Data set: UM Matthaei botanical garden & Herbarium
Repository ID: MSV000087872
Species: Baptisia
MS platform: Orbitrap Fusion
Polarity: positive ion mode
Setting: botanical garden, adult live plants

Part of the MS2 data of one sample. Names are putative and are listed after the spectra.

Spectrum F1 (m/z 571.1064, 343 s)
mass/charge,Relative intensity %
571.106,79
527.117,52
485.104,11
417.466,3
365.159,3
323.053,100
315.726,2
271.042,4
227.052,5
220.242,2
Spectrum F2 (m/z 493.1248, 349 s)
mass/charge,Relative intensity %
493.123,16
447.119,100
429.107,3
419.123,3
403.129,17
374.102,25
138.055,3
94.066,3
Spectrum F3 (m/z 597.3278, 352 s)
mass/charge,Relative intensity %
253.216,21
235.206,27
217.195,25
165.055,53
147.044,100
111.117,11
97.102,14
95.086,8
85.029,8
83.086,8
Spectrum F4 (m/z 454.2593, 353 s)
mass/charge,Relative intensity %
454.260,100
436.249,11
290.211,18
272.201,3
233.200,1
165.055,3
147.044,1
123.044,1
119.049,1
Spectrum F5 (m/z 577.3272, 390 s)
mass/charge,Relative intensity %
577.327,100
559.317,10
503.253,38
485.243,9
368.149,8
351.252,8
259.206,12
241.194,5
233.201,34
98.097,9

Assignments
F1 (571.1064): Ion C25H24NaO14+, likely [M+Na]+ of C25H24O14; structure open.
Peak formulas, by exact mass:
- 227.052 C8H12NaO6+
- 323.053 C16H12NaO6+
- 485.104 C22H22NaO11+
- 527.117 C24H24NaO12+
- 571.106 C25H24NaO14+ (precursor)
F2 (493.1248): Ion C25H21N2O9+, likely [M+H]+ of C25H20N2O9; structure open.
Peak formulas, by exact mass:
- 374.102 C22H16NO5+
- 403.129 C23H19N2O5+
- 447.119 C24H19N2O7+
- 493.123 C25H21N2O9+ (precursor)
F3 (597.3278): Ion formula C31H49O11+; adduct and structure open.
Peak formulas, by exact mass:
- 83.086 C6H11+
- 85.029 C4H5O2+
- 95.086 C7H11+
- 97.102 C7H13+
- 111.117 C8H15+
- 147.044 C9H7O2+
- 165.055 C9H9O3+
- 217.195 C16H25+
- 235.206 C16H27O+
- 253.216 C16H29O2+
F4 (454.2593): Tentative composition C27H36NO5+.
Peak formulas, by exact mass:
- 119.049 C8H7O+
- 123.044 C7H7O2+
- 147.044 C9H7O2+
- 165.055 C9H9O3+
- 272.201 C18H26NO+
- 290.211 C18H28NO2+
- 436.249 C27H34NO4+
- 454.260 C27H36NO5+ (precursor)
F5 (577.3272): Precursor ion composition C34H45N2O6+; no structure assigned.
Peak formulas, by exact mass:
- 98.097 C6H12N+
- 233.201 C15H25N2+
- 241.194 C18H25+
- 259.206 C18H27O+
- 351.252 C21H35O4+
- 368.149 C21H22NO5+
- 503.253 C30H35N2O5+
- 559.317 C34H43N2O5+
- 577.327 C34H45N2O6+ (precursor)
